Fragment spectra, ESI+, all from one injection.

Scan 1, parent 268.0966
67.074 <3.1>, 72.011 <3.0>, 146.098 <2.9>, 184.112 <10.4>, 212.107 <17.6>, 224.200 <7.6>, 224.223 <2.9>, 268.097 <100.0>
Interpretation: Fragments: 212.107 C14H14NO+, 184.112 C13H14N+. The ion is C16H14NO3+. Estimated probability 0.94. Retention time: 2.5 min.
Ranked candidates for C16H15NO4 [M+H-H2O]+: Coumarin 343, O=C(O)c1cc2cc3c4c(c2oc1=O)CCCN4CCC3, p=30%; none of these, p=70%

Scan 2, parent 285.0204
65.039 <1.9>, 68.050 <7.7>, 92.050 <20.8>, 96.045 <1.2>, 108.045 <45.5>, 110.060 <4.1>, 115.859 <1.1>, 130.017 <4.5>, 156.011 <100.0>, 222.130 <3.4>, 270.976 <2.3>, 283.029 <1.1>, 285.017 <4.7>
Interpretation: Fragment formulas: 156.011 C6H6NO2S+, 108.045 C6H6NO+, 92.050 C6H6N+. Level 2: Sulfachloropyridazine | C10H9ClN4O2S | [M+H]+ | Nc1ccc(S(=O)(=O)Nc2ccc(Cl)nn2)cc1. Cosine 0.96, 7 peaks. Retention time: 2.5 min.

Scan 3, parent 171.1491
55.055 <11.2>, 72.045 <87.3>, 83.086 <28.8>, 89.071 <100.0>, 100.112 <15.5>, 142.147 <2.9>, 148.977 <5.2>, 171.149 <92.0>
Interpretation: Main product ions: 100.112 C6H14N+, 89.071 C3H9N2O+, 83.086 C6H11+, 72.045 C3H6NO+, 55.055 C4H7+. Ion C9H19N2O+, likely [M+H]+ of C9H18N2O; structure open. Estimated probability 0.90. Retention time: 2.5 min.
Ranked candidates for C9H18N2O [M+H]+: 3-Cyclohexyl-1,1-dimethylurea, CN(C)C(=O)NC1CCCCC1, p=28%; none of these, p=72%

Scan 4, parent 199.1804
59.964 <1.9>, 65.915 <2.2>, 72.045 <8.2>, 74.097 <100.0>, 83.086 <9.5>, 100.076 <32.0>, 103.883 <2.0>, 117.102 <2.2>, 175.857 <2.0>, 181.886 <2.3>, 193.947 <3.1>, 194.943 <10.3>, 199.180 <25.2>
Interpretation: Main product ions: 100.076 C5H10NO+, 83.086 C6H11+, 74.097 C4H12N+, 72.045 C3H6NO+. Ion C11H23N2O+, likely [M+H]+ of C11H22N2O; structure open. Class: Organic carbonic acids and derivatives. Estimated probability 0.94. Retention time: 2.5 min.
Ranked candidates for C11H22N2O [M+H]+: 3-cyclohexyl-1,1-diethylurea, CCN(CC)C(=O)NC1CCCCC1, p=20%; none of these, p=80%

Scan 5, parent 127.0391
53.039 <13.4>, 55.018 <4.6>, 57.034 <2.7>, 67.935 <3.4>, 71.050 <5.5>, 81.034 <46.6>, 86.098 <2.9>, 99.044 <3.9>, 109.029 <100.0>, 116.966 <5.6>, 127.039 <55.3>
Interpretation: Peaks explained: 109.029 C6H5O2+, 81.034 C5H5O+, 71.050 C4H7O+, 53.039 C4H5+. The ion is C6H7O3+. Estimated probability 1.00. Retention time: 2.5 min.

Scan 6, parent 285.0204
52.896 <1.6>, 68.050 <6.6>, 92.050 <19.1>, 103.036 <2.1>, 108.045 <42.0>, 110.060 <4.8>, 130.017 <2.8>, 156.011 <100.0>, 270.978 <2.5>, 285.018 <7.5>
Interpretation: Peaks explained: 156.011 C6H6NO2S+, 108.045 C6H6NO+, 92.050 C6H6N+, 68.050 C4H6N+. [M+H]+ of Sulfachloropyridazine (C10H9ClN4O2S); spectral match. Nc1ccc(S(=O)(=O)Nc2ccc(Cl)nn2)cc1. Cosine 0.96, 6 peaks. Retention time: 2.5 min.

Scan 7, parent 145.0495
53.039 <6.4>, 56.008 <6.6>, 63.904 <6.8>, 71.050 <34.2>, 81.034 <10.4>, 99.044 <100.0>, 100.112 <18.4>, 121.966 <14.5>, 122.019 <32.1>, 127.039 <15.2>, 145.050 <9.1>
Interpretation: Fragment formulas: 127.039 C6H7O3+, 99.044 C5H7O2+, 81.034 C5H5O+, 71.050 C4H7O+, 53.039 C4H5+. The ion is C6H9O4+. Possibly formed in the source. Estimated probability 1.00. Retention time: 2.6 min.

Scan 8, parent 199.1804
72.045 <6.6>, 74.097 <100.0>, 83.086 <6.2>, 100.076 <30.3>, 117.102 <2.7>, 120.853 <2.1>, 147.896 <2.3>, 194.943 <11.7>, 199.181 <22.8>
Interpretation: Assigned ions: 100.076 C5H10NO+, 83.086 C6H11+, 74.097 C4H12N+, 72.045 C3H6NO+. Ion C11H23N2O+, likely [M+H]+ of C11H22N2O; structure open. Class: Organic carbonic acids and derivatives. Estimated probability 0.95. Retention time: 2.6 min.
Ranked candidates for C11H22N2O [M+H]+: 3-cyclohexyl-1,1-diethylurea, CCN(CC)C(=O)NC1CCCCC1, p=20%; none of these, p=80%

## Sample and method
Acquired on: Q Exactive HF
Preparation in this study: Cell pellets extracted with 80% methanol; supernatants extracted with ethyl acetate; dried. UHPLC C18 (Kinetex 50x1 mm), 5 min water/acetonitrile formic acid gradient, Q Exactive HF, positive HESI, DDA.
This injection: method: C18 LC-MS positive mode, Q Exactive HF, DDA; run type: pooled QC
Data set: Botrytis-Bacillus - Interaction
Accession: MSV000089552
